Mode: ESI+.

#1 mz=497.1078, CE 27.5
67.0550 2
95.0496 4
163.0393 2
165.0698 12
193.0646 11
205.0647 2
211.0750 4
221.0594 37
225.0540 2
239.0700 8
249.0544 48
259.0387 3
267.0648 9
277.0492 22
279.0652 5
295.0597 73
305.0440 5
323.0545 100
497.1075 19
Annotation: Composition C25H21O11+; not identified further. Estimated probability 0.97.
Fragment ions: 165.0698 C13H9+; 193.0646 C14H9O+; 211.0750 C14H11O2+; 221.0594 C15H9O2+; 239.0700 C15H11O3+; 249.0544 C16H9O3+; 267.0648 C16H11O4+; 277.0492 C17H9O4+; 279.0652 C17H11O4+; 295.0597 C17H11O5+; 323.0545 C18H11O6+ loss of C7H10O5; 497.1075 C25H21O11+ (precursor)

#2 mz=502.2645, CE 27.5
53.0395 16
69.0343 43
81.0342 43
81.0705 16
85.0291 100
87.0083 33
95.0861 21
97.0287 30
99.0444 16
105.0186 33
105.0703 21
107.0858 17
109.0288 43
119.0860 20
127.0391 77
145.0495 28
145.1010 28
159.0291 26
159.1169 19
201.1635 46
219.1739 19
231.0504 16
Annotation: C24H40NO10+; most likely C24H36O10 as [M+NH4]+. No structure assigned. Class: Prenol lipids. Estimated probability 0.96.
Fragment ions: 53.0395 C4H5+; 69.0343 C4H5O+; 81.0342 C5H5O+; 81.0705 C6H9+; 85.0291 C4H5O2+; 87.0083 C3H3O3+; 95.0861 C7H11+; 97.0287 C5H5O2+; 99.0444 C5H7O2+; 105.0186 C3H5O4+; 105.0703 C8H9+; 107.0858 C8H11+; 109.0288 C6H5O2+; 119.0860 C9H11+; 127.0391 C6H7O3+; 145.0495 C6H9O4+; 145.1010 C11H13+; 159.0291 C6H7O5+; 159.1169 C12H15+; 201.1635 C15H21+; 219.1739 C15H23O+; 231.0504 C9H11O7+

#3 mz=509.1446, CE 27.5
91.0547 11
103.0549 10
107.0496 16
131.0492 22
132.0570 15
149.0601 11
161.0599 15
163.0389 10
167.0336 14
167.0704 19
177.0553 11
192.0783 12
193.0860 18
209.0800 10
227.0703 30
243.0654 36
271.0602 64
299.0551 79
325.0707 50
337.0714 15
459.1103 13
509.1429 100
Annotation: Ion formula probably C27H25O10+. Estimated probability 0.80.
Fragment ions: 91.0547 C7H7+; 103.0549 C8H7+; 107.0496 C7H7O+; 131.0492 C9H7O+; 132.0570 C9H8O+•; 149.0601 C9H9O2+; 161.0599 C10H9O2+; 163.0389 C9H7O3+; 167.0336 C8H7O4+; 167.0704 C9H11O3+; 177.0553 C10H9O3+; 192.0783 C11H12O3+•; 193.0860 C11H13O3+; 209.0800 C11H13O4+; 227.0703 C14H11O3+; 243.0654 C14H11O4+; 271.0602 C15H11O5+; 299.0551 C16H11O6+; 325.0707 C18H13O6+ loss of C9H12O4; 337.0714 C19H13O6+ loss of C8H12O4; 509.1429 C27H25O10+ (precursor)

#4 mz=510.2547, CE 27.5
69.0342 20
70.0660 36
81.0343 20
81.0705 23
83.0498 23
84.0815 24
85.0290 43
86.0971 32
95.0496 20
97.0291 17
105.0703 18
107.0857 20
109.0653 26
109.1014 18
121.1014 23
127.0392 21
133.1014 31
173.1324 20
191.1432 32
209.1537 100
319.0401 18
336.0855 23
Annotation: Composition C22H40NO12+; not identified further. Estimated probability 0.93.
Fragment ions: 69.0342 C4H5O+; 81.0343 C5H5O+; 81.0705 C6H9+; 83.0498 C5H7O+; 85.0290 C4H5O2+; 95.0496 C6H7O+; 97.0291 C5H5O2+; 105.0703 C8H9+; 107.0857 C8H11+; 109.0653 C7H9O+; 109.1014 C8H13+; 121.1014 C9H13+; 127.0392 C6H7O3+; 133.1014 C10H13+; 173.1324 C13H17+; 191.1432 C13H19O+; 209.1537 C13H21O2+

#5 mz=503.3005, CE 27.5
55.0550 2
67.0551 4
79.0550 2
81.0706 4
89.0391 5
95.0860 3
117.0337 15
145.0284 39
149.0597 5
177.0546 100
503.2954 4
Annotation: Composition C29H43O7+; not identified further. Estimated probability 0.96.
Fragment ions: 67.0551 C5H7+; 81.0706 C6H9+; 89.0391 C7H5+; 117.0337 C8H5O+; 145.0284 C9H5O2+; 149.0597 C9H9O2+; 177.0546 C10H9O3+; 503.2954 C29H43O7+ (precursor)

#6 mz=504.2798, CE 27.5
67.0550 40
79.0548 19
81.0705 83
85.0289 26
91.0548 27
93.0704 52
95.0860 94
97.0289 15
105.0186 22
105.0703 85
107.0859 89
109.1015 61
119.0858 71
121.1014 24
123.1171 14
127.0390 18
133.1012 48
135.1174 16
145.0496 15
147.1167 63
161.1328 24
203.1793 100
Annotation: C24H42NO10+; most likely C24H38O10 as [M+NH4]+. No structure assigned. Estimated probability 0.98.
Fragment ions: 67.0550 C5H7+; 79.0548 C6H7+; 81.0705 C6H9+; 85.0289 C4H5O2+; 91.0548 C7H7+; 93.0704 C7H9+; 95.0860 C7H11+; 97.0289 C5H5O2+; 105.0186 C3H5O4+; 105.0703 C8H9+; 107.0859 C8H11+; 109.1015 C8H13+; 119.0858 C9H11+; 121.1014 C9H13+; 123.1171 C9H15+; 127.0390 C6H7O3+; 133.1012 C10H13+; 135.1174 C10H15+; 145.0496 C6H9O4+; 147.1167 C11H15+; 161.1328 C12H17+; 203.1793 C15H23+

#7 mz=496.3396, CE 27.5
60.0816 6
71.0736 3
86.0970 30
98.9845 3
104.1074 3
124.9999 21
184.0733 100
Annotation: [M+H]+ of LPC 16:0, C24H50NO7P (rule-based lipid annotation).
Fragment ions: 60.0816 C3H10N+; 86.0970 C5H12N+; 124.9999 C2H6O4P+; 184.0733 C5H15NO4P+

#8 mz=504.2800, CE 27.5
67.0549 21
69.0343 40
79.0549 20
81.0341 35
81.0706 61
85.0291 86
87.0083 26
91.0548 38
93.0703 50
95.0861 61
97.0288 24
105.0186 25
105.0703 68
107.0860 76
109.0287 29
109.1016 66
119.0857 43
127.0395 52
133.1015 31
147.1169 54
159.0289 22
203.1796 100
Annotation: C24H42NO10+; most likely C24H38O10 as [M+NH4]+. No structure assigned. Estimated probability 0.97.
Fragment ions: 67.0549 C5H7+; 69.0343 C4H5O+; 79.0549 C6H7+; 81.0341 C5H5O+; 81.0706 C6H9+; 85.0291 C4H5O2+; 87.0083 C3H3O3+; 91.0548 C7H7+; 93.0703 C7H9+; 95.0861 C7H11+; 97.0288 C5H5O2+; 105.0186 C3H5O4+; 105.0703 C8H9+; 107.0860 C8H11+; 109.0287 C6H5O2+; 109.1016 C8H13+; 119.0857 C9H11+; 127.0395 C6H7O3+; 133.1015 C10H13+; 147.1169 C11H15+; 159.0289 C6H7O5+; 203.1796 C15H23+

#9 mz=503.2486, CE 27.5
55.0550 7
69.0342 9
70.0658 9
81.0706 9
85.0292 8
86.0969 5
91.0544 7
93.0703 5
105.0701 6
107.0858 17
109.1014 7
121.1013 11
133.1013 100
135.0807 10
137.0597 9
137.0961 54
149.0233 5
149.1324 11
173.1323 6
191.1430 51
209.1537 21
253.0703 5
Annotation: C24H39O11+; most likely C24H38O11 as [M+H]+. No structure assigned. Class: Fatty Acyls. Estimated probability 0.95.
Fragment ions: 55.0550 C4H7+; 69.0342 C4H5O+; 81.0706 C6H9+; 85.0292 C4H5O2+; 91.0544 C7H7+; 93.0703 C7H9+; 105.0701 C8H9+; 107.0858 C8H11+; 109.1014 C8H13+; 121.1013 C9H13+; 133.1013 C10H13+; 135.0807 C9H11O+; 137.0597 C8H9O2+; 137.0961 C9H13O+; 149.0233 C8H5O3+; 149.1324 C11H17+; 173.1323 C13H17+; 191.1430 C13H19O+; 209.1537 C13H21O2+; 253.0703 C12H13O6+
Structure candidates for C24H38O11 [M+H]+, most likely first: Eriojaposide A, CC1=CC(=O)CC(C)(C)C1C=CC(C)OC1OC(COC2OCC(O)C(O)C2O)C(O)C(O)C1O 27%; CC1=CC(=O)CC(C)(C)C1C=CC(C)OC1OC(COC2OC(CO)C(O)C2O)C(O)C(O)C1O 10%; 3-Oxo-alpha-ionol 9-[apiosyl-(1->6)-glucoside], CC1=CC(=O)CC(C)(C)C1C=CC(C)OC1OC(COC2OCC(O)(CO)C2O)C(O)C(O)C1O 8%; not listed 55%

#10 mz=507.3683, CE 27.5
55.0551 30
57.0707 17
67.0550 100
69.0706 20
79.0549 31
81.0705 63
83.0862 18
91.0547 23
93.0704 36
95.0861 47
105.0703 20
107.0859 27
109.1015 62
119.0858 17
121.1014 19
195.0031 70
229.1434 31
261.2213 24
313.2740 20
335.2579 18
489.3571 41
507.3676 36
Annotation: Composition C30H51O6+; not identified further. Estimated probability 0.99.
Fragment ions: 55.0551 C4H7+; 57.0707 C4H9+; 67.0550 C5H7+; 69.0706 C5H9+; 79.0549 C6H7+; 81.0705 C6H9+; 83.0862 C6H11+; 91.0547 C7H7+; 93.0704 C7H9+; 95.0861 C7H11+; 105.0703 C8H9+; 107.0859 C8H11+; 109.1015 C8H13+; 119.0858 C9H11+; 121.1014 C9H13+; 229.1434 C12H21O4+; 261.2213 C18H29O+; 313.2740 C19H37O3+ loss of C11H14O3; 335.2579 C21H35O3+ loss of C9H16O3; 489.3571 C30H49O5+ loss of H2O; 507.3676 C30H51O6+ (precursor)

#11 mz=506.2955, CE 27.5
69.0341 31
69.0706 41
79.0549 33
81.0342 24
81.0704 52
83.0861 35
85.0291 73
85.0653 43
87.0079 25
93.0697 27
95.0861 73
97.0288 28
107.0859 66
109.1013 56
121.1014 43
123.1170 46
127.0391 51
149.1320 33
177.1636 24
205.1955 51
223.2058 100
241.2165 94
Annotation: C24H44NO10+; most likely C24H40O10 as [M+NH4]+. No structure assigned. Estimated probability 0.95.
Fragment ions: 69.0341 C4H5O+; 69.0706 C5H9+; 79.0549 C6H7+; 81.0342 C5H5O+; 81.0704 C6H9+; 83.0861 C6H11+; 85.0291 C4H5O2+; 85.0653 C5H9O+; 87.0079 C3H3O3+; 93.0697 C7H9+; 95.0861 C7H11+; 97.0288 C5H5O2+; 107.0859 C8H11+; 109.1013 C8H13+; 121.1014 C9H13+; 123.1170 C9H15+; 127.0391 C6H7O3+; 149.1320 C11H17+; 177.1636 C13H21+; 205.1955 C15H25+; 223.2058 C15H27O+; 241.2165 C15H29O2+

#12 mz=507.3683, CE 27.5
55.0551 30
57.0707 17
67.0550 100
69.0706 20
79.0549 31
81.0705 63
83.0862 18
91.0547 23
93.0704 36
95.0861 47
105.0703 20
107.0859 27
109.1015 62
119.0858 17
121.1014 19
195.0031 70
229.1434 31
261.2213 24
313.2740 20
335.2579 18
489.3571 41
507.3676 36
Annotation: Composition C30H51O6+; not identified further. Estimated probability 0.99.
Fragment ions: 55.0551 C4H7+; 57.0707 C4H9+; 67.0550 C5H7+; 69.0706 C5H9+; 79.0549 C6H7+; 81.0705 C6H9+; 83.0862 C6H11+; 91.0547 C7H7+; 93.0704 C7H9+; 95.0861 C7H11+; 105.0703 C8H9+; 107.0859 C8H11+; 109.1015 C8H13+; 119.0858 C9H11+; 121.1014 C9H13+; 229.1434 C12H21O4+; 261.2213 C18H29O+; 313.2740 C19H37O3+ loss of C11H14O3; 335.2579 C21H35O3+ loss of C9H16O3; 489.3571 C30H49O5+ loss of H2O; 507.3676 C30H51O6+ (precursor)

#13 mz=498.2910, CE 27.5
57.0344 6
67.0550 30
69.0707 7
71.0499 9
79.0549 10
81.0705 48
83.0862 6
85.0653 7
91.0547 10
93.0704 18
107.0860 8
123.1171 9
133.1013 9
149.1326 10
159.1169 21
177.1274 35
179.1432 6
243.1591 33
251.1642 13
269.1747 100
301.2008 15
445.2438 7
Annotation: C22H44NO11+; most likely C22H40O11 as [M+NH4]+. No structure assigned. Estimated probability 0.96.
Fragment ions: 57.0344 C3H5O+; 67.0550 C5H7+; 69.0707 C5H9+; 71.0499 C4H7O+; 79.0549 C6H7+; 81.0705 C6H9+; 83.0862 C6H11+; 85.0653 C5H9O+; 91.0547 C7H7+; 93.0704 C7H9+; 107.0860 C8H11+; 123.1171 C9H15+; 133.1013 C10H13+; 149.1326 C11H17+; 159.1169 C12H15+; 177.1274 C12H17O+; 179.1432 C12H19O+; 243.1591 C13H23O4+; 251.1642 C15H23O3+; 269.1747 C15H25O4+; 301.2008 C16H29O5+ loss of C6H15NO6; 445.2438 C22H37O9+ loss of 2 H2O + NH3

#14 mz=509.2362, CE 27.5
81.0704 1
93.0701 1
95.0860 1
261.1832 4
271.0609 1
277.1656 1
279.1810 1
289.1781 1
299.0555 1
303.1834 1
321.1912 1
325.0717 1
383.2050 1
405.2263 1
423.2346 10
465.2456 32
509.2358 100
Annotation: C24H38NaO10+; most likely C24H38O10 as [M+Na]+. No structure assigned. Estimated probability 0.94.
Fragment ions: 261.1832 C15H26NaO2+; 279.1810 C13H27O6+; 423.2346 C21H36NaO7+ loss of C3H2O3; 465.2456 C23H38NaO8+ loss of CO2; 509.2358 C24H38NaO10+ (precursor)

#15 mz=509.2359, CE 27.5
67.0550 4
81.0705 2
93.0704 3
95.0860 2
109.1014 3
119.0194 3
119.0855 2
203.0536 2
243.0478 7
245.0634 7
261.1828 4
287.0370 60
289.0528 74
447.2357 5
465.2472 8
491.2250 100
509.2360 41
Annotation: C24H38NaO10+; most likely C24H38O10 as [M+Na]+. No structure assigned. Estimated probability 0.92.
Fragment ions: 243.0478 C8H12NaO7+; 245.0634 C8H14NaO7+; 261.1828 C15H26NaO2+; 287.0370 C9H12NaO9+; 289.0528 C9H14NaO9+; 447.2357 C23H36NaO7+ loss of CH2O3; 465.2472 C23H38NaO8+ loss of CO2; 491.2250 C24H36NaO9+ loss of H2O; 509.2360 C24H38NaO10+ (precursor)

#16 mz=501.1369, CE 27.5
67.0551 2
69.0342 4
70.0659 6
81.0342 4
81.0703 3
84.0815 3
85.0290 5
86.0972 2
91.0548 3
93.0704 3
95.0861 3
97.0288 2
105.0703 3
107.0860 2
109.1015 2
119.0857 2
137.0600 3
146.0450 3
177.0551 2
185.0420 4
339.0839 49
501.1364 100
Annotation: Formula only (level 4): C18H20F3N8O4P, [M+H]+.
Fragment ions: 67.0551 C5H7+; 69.0342 C4H5O+; 70.0659 C4H8N+; 81.0703 C6H9+; 84.0815 C5H10N+; 86.0972 C5H12N+; 95.0861 C7H11+; 109.1015 C8H13+; 119.0857 C9H11+; 501.1364 C18H21F3N8O4P+ (precursor)

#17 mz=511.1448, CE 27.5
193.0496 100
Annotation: Ion formula probably C23H27O13+. Estimated probability 0.88.
Fragment ions: 193.0496 C10H9O4+

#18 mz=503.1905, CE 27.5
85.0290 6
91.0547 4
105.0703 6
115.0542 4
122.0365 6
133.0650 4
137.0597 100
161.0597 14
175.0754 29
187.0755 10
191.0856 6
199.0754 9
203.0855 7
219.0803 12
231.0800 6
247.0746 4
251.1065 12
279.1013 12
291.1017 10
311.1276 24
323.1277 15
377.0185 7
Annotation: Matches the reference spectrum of Dehydrodiconiferyl alcohol 4-O-beta-D-glucopyranoside. Formula C26H32O11, ion [M+H-H2O]+, structure COc1cc(C2Oc3c(OC)cc(C=CCO)cc3C2CO)ccc1OC1OC(CO)C(O)C(O)C1O. No standard was run, so an isomer is possible. Belongs to 2-arylbenzofuran flavonoids.
Fragment ions: 85.0290 C4H5O2+; 105.0703 C8H9+; 133.0650 C9H9O+; 137.0597 C8H9O2+; 161.0597 C10H9O2+; 175.0754 C11H11O2+; 187.0755 C12H11O2+; 191.0856 C15H11+; 199.0754 C13H11O2+; 203.0855 C16H11+; 219.0803 C16H11O+; 231.0800 C17H11O+; 247.0746 C17H11O2+; 251.1065 C17H15O2+; 279.1013 C18H15O3+; 291.1017 C19H15O3+; 311.1276 C19H19O4+ loss of C7H12O6; 323.1277 C20H19O4+ loss of C6H12O6

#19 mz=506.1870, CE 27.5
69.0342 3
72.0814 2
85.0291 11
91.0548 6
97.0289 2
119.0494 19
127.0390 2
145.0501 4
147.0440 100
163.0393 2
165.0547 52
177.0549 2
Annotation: C21H32NO13+; most likely C21H28O13 as [M+NH4]+. No structure assigned. Class: Cinnamic acids and derivatives. Estimated probability 0.99.
Fragment ions: 85.0291 C4H5O2+; 91.0548 C7H7+; 119.0494 C8H7O+; 147.0440 C9H7O2+; 165.0547 C9H9O3+
Structure candidates for C21H28O13 [M+NH4]+, most likely first: O=C(C=Cc1ccc(OC2OC(CO)C(O)C(O)C2O)cc1)OC1OC(CO)C(O)C(O)C1O (in silico) 20%; not listed 80%

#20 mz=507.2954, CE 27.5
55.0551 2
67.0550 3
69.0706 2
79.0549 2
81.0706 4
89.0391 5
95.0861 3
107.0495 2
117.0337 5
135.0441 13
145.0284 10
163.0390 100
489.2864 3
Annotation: Composition C28H43O8+; not identified further. Estimated probability 0.98.
Fragment ions: 89.0391 C7H5+; 117.0337 C8H5O+; 135.0441 C8H7O2+; 145.0284 C9H5O2+; 163.0390 C9H7O3+

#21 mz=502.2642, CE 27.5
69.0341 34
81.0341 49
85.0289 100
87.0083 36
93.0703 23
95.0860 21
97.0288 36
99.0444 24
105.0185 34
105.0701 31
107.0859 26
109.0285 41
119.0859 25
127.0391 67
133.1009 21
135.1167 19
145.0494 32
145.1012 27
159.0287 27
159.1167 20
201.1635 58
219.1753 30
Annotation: C24H40NO10+; most likely C24H36O10 as [M+NH4]+. No structure assigned. Class: Prenol lipids. Estimated probability 0.97.
Fragment ions: 69.0341 C4H5O+; 81.0341 C5H5O+; 85.0289 C4H5O2+; 87.0083 C3H3O3+; 93.0703 C7H9+; 95.0860 C7H11+; 97.0288 C5H5O2+; 99.0444 C5H7O2+; 105.0185 C3H5O4+; 105.0701 C8H9+; 107.0859 C8H11+; 109.0285 C6H5O2+; 119.0859 C9H11+; 127.0391 C6H7O3+; 133.1009 C10H13+; 135.1167 C10H15+; 145.0494 C6H9O4+; 145.1012 C11H13+; 159.0287 C6H7O5+; 159.1167 C12H15+; 201.1635 C15H21+; 219.1753 C15H23O+

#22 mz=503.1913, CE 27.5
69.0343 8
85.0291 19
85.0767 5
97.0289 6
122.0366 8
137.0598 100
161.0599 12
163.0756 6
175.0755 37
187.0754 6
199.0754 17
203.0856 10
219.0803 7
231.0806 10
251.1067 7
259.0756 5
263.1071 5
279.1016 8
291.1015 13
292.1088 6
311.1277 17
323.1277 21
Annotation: Composition C26H31O10+; not identified further. Estimated probability 1.00.
Fragment ions: 69.0343 C4H5O+; 85.0291 C4H5O2+; 97.0289 C5H5O2+; 137.0598 C8H9O2+; 161.0599 C10H9O2+; 163.0756 C10H11O2+; 175.0755 C11H11O2+; 187.0754 C12H11O2+; 199.0754 C13H11O2+; 203.0856 C16H11+; 219.0803 C16H11O+; 231.0806 C17H11O+; 251.1067 C17H15O2+; 259.0756 C18H11O2+; 263.1071 C18H15O2+; 279.1016 C18H15O3+; 291.1015 C19H15O3+; 311.1277 C19H19O4+ loss of C7H12O6; 323.1277 C20H19O4+ loss of C6H12O6

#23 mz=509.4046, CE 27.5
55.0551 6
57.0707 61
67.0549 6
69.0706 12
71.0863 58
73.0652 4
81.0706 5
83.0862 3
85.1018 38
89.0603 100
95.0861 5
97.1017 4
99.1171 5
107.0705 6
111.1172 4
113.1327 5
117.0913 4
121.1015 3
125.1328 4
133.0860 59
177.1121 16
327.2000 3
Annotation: C27H57O8+; most likely C27H56O8 as [M+H]+. No structure assigned. Class: Organooxygen compounds. Estimated probability 0.98.
Fragment ions: 55.0551 C4H7+; 57.0707 C4H9+; 67.0549 C5H7+; 69.0706 C5H9+; 71.0863 C5H11+; 81.0706 C6H9+; 85.1018 C6H13+; 95.0861 C7H11+; 97.1017 C7H13+; 99.1171 C7H15+; 107.0705 C4H11O3+; 111.1172 C8H15+; 113.1327 C8H17+; 117.0913 C6H13O2+
Structure candidates for C27H56O8 [M+H]+, most likely first: CCCCCCCCCCCCCOCCOCCOCCOCCOCCOCCOCCO 30%; CC(C)CCCCCCCCCCOCCOCCOCCOCCOCCOCCOCCO 10%; not listed 60%

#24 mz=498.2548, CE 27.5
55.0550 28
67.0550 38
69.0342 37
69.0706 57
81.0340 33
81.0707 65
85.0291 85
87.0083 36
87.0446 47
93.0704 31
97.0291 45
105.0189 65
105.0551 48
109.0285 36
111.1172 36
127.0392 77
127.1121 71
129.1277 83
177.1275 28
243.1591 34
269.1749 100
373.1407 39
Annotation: Composition C21H40NO12+; not identified further. Estimated probability 0.99.
Fragment ions: 55.0550 C4H7+; 67.0550 C5H7+; 69.0342 C4H5O+; 69.0706 C5H9+; 81.0340 C5H5O+; 81.0707 C6H9+; 85.0291 C4H5O2+; 87.0083 C3H3O3+; 87.0446 C4H7O2+; 93.0704 C7H9+; 97.0291 C5H5O2+; 105.0189 C3H5O4+; 105.0551 C4H9O3+; 109.0285 C6H5O2+; 111.1172 C8H15+; 127.0392 C6H7O3+; 127.1121 C8H15O+; 129.1277 C8H17O+; 177.1275 C12H17O+; 243.1591 C13H23O4+; 269.1749 C15H25O4+

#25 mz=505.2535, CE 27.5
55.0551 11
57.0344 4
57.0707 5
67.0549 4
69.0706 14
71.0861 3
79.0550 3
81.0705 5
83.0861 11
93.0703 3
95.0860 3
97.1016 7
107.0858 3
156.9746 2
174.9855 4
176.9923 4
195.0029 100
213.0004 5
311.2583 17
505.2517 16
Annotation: C22H43NaO9P+; most likely C22H43O9P as [M+Na]+. No structure assigned. Class: Glycerophospholipids. Estimated probability 0.96.
Fragment ions: 55.0551 C4H7+; 57.0707 C4H9+; 67.0549 C5H7+; 69.0706 C5H9+; 81.0705 C6H9+; 83.0861 C6H11+; 97.1016 C7H13+; 176.9923 C3H7NaO5P+; 195.0029 C3H9NaO6P+; 311.2583 C19H35O3+ loss of C3H8NaO6P; 505.2517 C22H43NaO9P+ (precursor)

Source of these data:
Species named by the depositors: Hemerocallis fulva
MS platform: Q Exactive
Study: Reference metabolome of Hemerocallis fulva, several tissues, redundant spectra removed
